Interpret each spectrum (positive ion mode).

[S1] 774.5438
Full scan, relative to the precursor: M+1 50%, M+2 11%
184.0729;100 = C5H15NO4P+, 385.2715;74, 390.2759;26 = C20H41NO4P+, 67.0541;26 = C5H7+, 93.0696;22 = C7H9+, 91.0541;21 = C7H7+, 81.0697;20 = C6H9+, 79.0540;19 = C6H7+, 95.0853;17 = C7H11+, 185.0765;15, 119.0855;14 = C9H11+, 292.2985;13 = C20H38N+, 131.0853;12 = C10H11+, 105.0695;12 = C8H9+, 107.0854;12 = C8H11+, 133.1011;10 = C10H13+, 117.0694;10 = C9H9+, 121.1013;9 = C9H13+, 145.1013;9 = C11H13+, 69.0698;8 = C5H9+, 86.0962;6 = C5H12N+, 186.0775;6, 109.1010;6 = C8H13+, 147.1169;5 = C11H15+, 55.0543;5 = C4H7+, 135.1167;5 = C10H15+, 143.0853;4 = C11H11+, 159.1165;4
Best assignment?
The ion is C45H77NO7P+. Likely class: Glycerophospholipids. Estimated probability 0.99. RT = 1181 s CE 30.

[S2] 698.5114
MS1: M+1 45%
335.2571;100 = C21H35O3+, 95.0855;86 = C7H11+, 93.0696;65 = C7H9+, 364.2620;50 = C25H34NO+, 107.0855;46 = C8H11+, 81.0696;43 = C6H9+, 121.1011;39 = C9H13+, 243.2105;35 = C18H27+, 79.0540;35 = C6H7+, 266.2834;33 = C18H36N+, 129.0546;29 = C6H9O3+, 92.0078;29, 67.0542;28 = C5H7+, 177.1634;24 = C13H21+, 69.0699;20 = C5H9+, 135.1162;19 = C10H15+, 131.0854;18 = C10H11+, 97.1003;16 = C7H13+, 57.0699;13 = C4H9+, 97.0643;13 = C6H9O+, 469.4632;11 = C33H59N+•, 133.1025;11
What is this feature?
The ion is C39H73NO7P+. Likely class: Glycerophospholipids. Estimated probability 0.99. RT = 1183 s CE 30.

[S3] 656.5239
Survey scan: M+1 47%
311.2574;100 = C19H35O3+, 95.0858;24 = C7H11+, 81.0699;22 = C6H9+, 83.0853;22 = C6H11+, 121.1007;21 = C9H13+, 135.1169;18 = C10H15+, 107.0850;17 = C8H11+, 93.0695;16 = C7H9+, 67.0541;16 = C5H7+, 91.0538;16 = C7H7+, 97.1014;15 = C7H13+, 92.0104;15, 251.1807;15, 174.1172;15, 69.0699;15 = C5H9+, 116.0624;14 = C9H8+•, 198.8586;14, 57.0339;14 = C3H5O+, 173.1339;14, 133.1015;13 = C10H13+, 350.0066;12
Identity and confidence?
Tentative composition C41H70NO5+. RT = 1185 s CE 30.

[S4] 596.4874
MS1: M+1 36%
88.1120;100, 353.2690;93 = C21H37O4+, 325.2364;85 = C19H33O4+, 121.1011;39 = C9H13+, 109.1012;28 = C8H13+, 92.0080;24, 135.1172;23 = C10H15+, 95.0855;21 = C7H11+, 69.0696;20 = C5H9+, 83.0853;20 = C6H11+, 519.4350;19, 81.0696;17 = C6H9+, 237.2207;17 = C16H29O+, 67.0542;11 = C5H7+, 97.1015;11 = C7H13+, 174.1577;10, 107.0851;9 = C8H11+, 61.0877;7
What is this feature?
The ion is C35H66NO6+. Likely class: Glycerolipids. Estimated probability 0.99. RT = 1185 s CE 30.

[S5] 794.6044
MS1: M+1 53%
184.0729;100 = C5H15NO4P+, 86.0963;7 = C5H12N+, 124.9996;3
Best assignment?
[M+H]+ of PC O-38:5, C46H84NO7P (rule-based lipid annotation). RT = 1188 s CE 30.

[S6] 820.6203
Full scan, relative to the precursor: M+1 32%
184.0732;100 = C5H15NO4P+, 158.1535;8 = C9H20NO+, 86.0962;7 = C5H12N+, 92.0092;6, 124.9994;4, 549.4868;4
What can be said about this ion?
ether phosphatidylcholine; PC O-40:6; C48H86NO7P; [M+H]+. Sum composition; the individual chains are not resolved. RT = 1191 s CE 30.

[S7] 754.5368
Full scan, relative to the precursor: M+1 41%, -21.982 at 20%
184.0728;100 = C5H15NO4P+, 327.2888;32 = C20H39O3+, 613.5135;21, 88.1120;15 = C5H14N+, 95.0853;15 = C7H11+, 57.0700;10 = C4H9+, 86.0965;9 = C5H12N+, 81.0696;9 = C6H9+, 71.0854;8 = C5H11+, 89.1153;7, 105.0699;6 = C8H9+, 91.0541;6 = C7H7+, 85.1011;6 = C6H13+, 67.0541;6 = C5H7+, 93.0696;6 = C7H9+, 83.0852;6 = C6H11+, 119.0854;6 = C9H11+, 92.0113;5, 203.1787;5 = C15H23+, 109.1009;4 = C8H13+, 79.0542;4, 124.9995;4, 133.1011;4, 97.1011;3, 69.0697;3, 107.0851;3, 121.1006;3, 117.0693;3
Best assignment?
The ion is C42H77NO8P+. Likely class: Glycerophospholipids. Estimated probability 1.00. RT = 1194 s CE 30.

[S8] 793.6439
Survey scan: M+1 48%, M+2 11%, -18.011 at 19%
184.0729;100 = C5H15NO4P+, 86.0964;7 = C5H12N+, 124.9995;2
Best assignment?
Ion C43H90N2O8P+, likely [M+NH4]+ of C43H86NO8P; structure open. Likely class: Glycerophospholipids. Estimated probability 0.92. RT = 1195 s CE 30.

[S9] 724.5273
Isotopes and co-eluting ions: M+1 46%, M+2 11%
361.2731;100 = C23H37O3+, 364.2606;49 = C18H39NO4P+, 266.2835;46 = C18H36N+, 81.0696;42 = C6H9+, 95.0852;40 = C7H11+, 93.0695;38 = C7H9+, 119.0854;35 = C9H11+, 67.0542;35 = C5H7+, 91.0540;32 = C7H7+, 79.0540;32 = C6H7+, 203.1784;28 = C15H23+, 121.1009;25 = C9H13+, 133.1009;25 = C10H13+, 105.0695;25 = C8H9+, 69.0698;20 = C5H9+, 107.0855;20 = C8H11+, 129.0546;19 = C6H9O3+, 97.0649;18 = C6H9O+, 147.1164;15 = C11H15+, 279.2672;15 = C19H35O+, 109.1007;15 = C8H13+, 83.0853;13 = C6H11+, 92.0093;12, 55.0543;12 = C4H7+, 131.0854;12 = C10H11+, 145.1011;12 = C11H13+, 117.0698;11 = C9H9+, 269.2253;11 = C20H29+
What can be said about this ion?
The ion is C41H75NO7P+. Likely class: Glycerophospholipids. Estimated probability 1.00. RT = 1199 s CE 30.

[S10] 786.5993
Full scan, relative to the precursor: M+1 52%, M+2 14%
184.0729;100 = C5H15NO4P+, 86.0963;7 = C5H12N+, 124.9996;2
Annotation?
The ion is C44H85NO8P+. Estimated probability 1.00. RT = 1202 s CE 30.

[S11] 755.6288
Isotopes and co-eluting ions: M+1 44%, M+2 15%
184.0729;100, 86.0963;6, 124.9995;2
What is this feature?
Unknown. RT = 1202 s CE 30.

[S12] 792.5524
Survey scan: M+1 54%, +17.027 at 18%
651.5335;100 = C43H71O4+, 184.0726;32 = C5H15NO4P+, 95.0853;29 = C7H11+, 57.0700;28 = C4H9+, 81.0697;27 = C6H9+, 91.0540;27 = C7H7+, 71.0853;25 = C5H11+, 67.0540;24 = C5H7+, 93.0696;21 = C7H9+, 85.1010;21 = C6H13+, 79.0541;18 = C6H7+, 131.0850;17 = C10H11+, 119.0853;17 = C9H11+, 105.0694;15 = C8H9+, 109.1011;14 = C8H13+, 341.3042;14 = C21H41O3+, 117.0697;10 = C9H9+, 107.0854;10 = C8H11+, 92.0125;10, 83.0851;10 = C6H11+, 97.1011;8 = C7H13+, 145.1012;8 = C11H13+, 354.2782;8 = C24H36NO+, 69.0696;8 = C5H9+, 123.1166;7 = C9H15+, 133.1007;7 = C10H13+, 267.2673;7 = C18H35O+, 111.1166;6 = C8H15+
What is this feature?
The ion is C45H79NO8P+. Likely class: Glycerophospholipids. Estimated probability 0.99. RT = 1205 s CE 30.

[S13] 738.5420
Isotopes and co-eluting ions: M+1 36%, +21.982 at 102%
95.0854;100 = C7H11+, 92.0096;99, 361.2725;94 = C23H37O3+, 81.0696;91 = C6H9+, 93.0696;91 = C7H9+, 121.1011;85 = C9H13+, 67.0541;82 = C5H7+, 79.0540;75 = C6H7+, 91.0540;74 = C7H7+, 107.0851;70 = C8H11+, 184.0737;69 = C5H15NO4P+, 119.0853;65 = C9H11+, 109.1010;63 = C8H13+, 378.2752;59 = C19H41NO4P+, 105.0699;57 = C8H9+, 69.0696;53 = C5H9+, 280.2988;50 = C19H38N+, 133.1011;48 = C10H13+, 129.0542;41 = C6H9O3+, 131.0856;40 = C10H11+, 74.0964;40 = C4H12N+, 135.1167;35 = C10H15+, 117.0694;33 = C9H9+, 97.0648;32 = C6H9O+, 203.1784;29 = C15H23+, 145.1016;29 = C11H13+, 102.1188;28, 55.0544;28 = C4H7+
What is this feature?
Lipid: PC O-34:5 (C42H76NO7P, [M+H]+). RT = 1208 s CE 30.

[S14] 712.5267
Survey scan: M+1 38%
349.2726;100 = C22H37O3+, 364.2584;62, 93.0699;52 = C7H9+, 81.0696;46 = C6H9+, 121.1011;41 = C9H13+, 95.0853;39 = C7H11+, 107.0853;37 = C8H11+, 266.2836;35 = C18H36N+, 67.0542;33 = C5H7+, 79.0540;32 = C6H7+, 92.0078;29, 135.1167;24 = C10H15+, 279.2650;23, 109.1010;22 = C8H13+, 257.2243;22, 97.0648;19 = C6H9O+, 69.0696;18 = C5H9+, 699.3542;18, 213.9046;17, 582.9924;17, 131.0850;16 = C10H11+, 453.1728;16, 660.2628;16, 83.0850;16 = C6H11+, 129.0534;15 = C6H9O3+, 97.1007;13 = C7H13+, 57.0698;11 = C4H9+
Which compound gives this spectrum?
The ion is C40H75NO7P+. Estimated probability 0.95. RT = 1209 s CE 30.

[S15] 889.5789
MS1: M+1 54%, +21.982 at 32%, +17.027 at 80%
341.3031;100 = C21H41O3+, 629.5442;81, 95.0853;50 = C7H11+, 81.0696;31 = C6H9+, 85.1008;28 = C6H13+, 97.1010;24 = C7H13+, 107.0852;23 = C8H11+, 864.8668;23, 67.0540;20 = C5H7+, 109.1009;19 = C8H13+, 148.9602;19, 92.0084;18, 130.0654;18, 131.0847;17 = C10H11+, 123.1167;16 = C9H15+, 93.0691;16 = C7H9+, 409.8280;16, 328.2433;15
Identity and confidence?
Ion C47H86O13P+, likely [M+H]+ of C47H85O13P; structure open. Likely class: Glycerophospholipids. Estimated probability 0.91. RT = 1210 s CE 30.

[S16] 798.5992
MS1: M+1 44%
184.0728;100 = C5H15NO4P+, 86.0963;9 = C5H12N+, 124.9997;2, 92.0096;2
Best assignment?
The ion is C45H85NO8P+. Likely class: Glycerophospholipids. Estimated probability 1.00. RT = 1215 s CE 30.

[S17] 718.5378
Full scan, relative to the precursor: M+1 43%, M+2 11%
577.5186;100 = C37H69O4+, 95.0853;22 = C7H11+, 71.0854;19 = C5H11+, 57.0700;19 = C4H9+, 81.0696;18 = C6H9+, 83.0855;16 = C6H11+, 109.1009;15 = C8H13+, 97.1009;13 = C7H13+, 69.0698;13 = C5H9+, 85.1010;12 = C6H13+, 67.0542;10 = C5H7+, 121.1009;9 = C9H13+, 135.1165;8 = C10H15+, 123.1163;8 = C9H15+, 111.1169;7 = C8H15+, 237.2199;6 = C16H29O+, 280.2624;5 = C18H34NO+, 55.0544;5 = C4H7+, 149.1323;4 = C11H17+, 137.1321;4 = C10H17+, 93.0696;4, 341.3064;4, 107.0855;3, 184.0739;3, 265.2519;3, 311.2587;3, 267.2673;3, 219.2111;3
Identity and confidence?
phosphatidylethanolamine; PE 34:1; C39H76NO8P; [M+H]+. Only the total of carbons and double bonds is known. RT = 1218 s CE 30.

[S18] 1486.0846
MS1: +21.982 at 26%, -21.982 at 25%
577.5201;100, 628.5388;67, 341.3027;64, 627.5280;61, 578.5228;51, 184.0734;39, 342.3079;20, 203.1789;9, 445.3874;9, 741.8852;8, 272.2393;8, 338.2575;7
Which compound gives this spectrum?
Unknown. RT = 1218 s CE 30.

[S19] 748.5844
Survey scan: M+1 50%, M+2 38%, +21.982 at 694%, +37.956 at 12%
184.0729;100 = C5H15NO4P+, 86.0963;6 = C5H12N+, 124.9996;3
What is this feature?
Lipid: PC 33:0 (C41H82NO8P, [M+H]+). Sum composition; the individual chains are not resolved. RT = 1221 s CE 30.

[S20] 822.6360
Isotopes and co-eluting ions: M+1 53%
184.0729;100 = C5H15NO4P+, 86.0963;8 = C5H12N+, 92.0095;8, 549.4861;6 = C35H65O4+, 551.5021;4 = C35H67O4+, 125.0001;4 = C2H6O4P+, 143.9649;2, 61.9100;2, 57.0699;2
Annotation?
[M+H]+ of PC O-40:5, C48H88NO7P (rule-based lipid annotation). Only the total of carbons and double bonds is known. RT = 1221 s CE 30.

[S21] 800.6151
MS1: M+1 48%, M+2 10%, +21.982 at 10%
184.0728;100 = C5H15NO4P+, 86.0962;7 = C5H12N+, 124.9998;4
Identity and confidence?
The ion is C45H87NO8P+. Likely class: Glycerophospholipids. Estimated probability 1.00. RT = 1225 s CE 30.

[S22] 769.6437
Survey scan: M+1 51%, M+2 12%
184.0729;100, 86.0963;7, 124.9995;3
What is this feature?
Unassigned. RT = 1233 s CE 30.

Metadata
Sample origin: Mus musculus
Instrument: Thermo Q Exactive Orbitrap
Genotype: Bckdha knockout
Treatment: iso-FA 16:0[D7] tracer
Dose: 100 uM
Time: 96 h
Cobalamin: 500 nM
Material: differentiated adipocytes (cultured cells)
Strain: 3T3-L1
Dataset: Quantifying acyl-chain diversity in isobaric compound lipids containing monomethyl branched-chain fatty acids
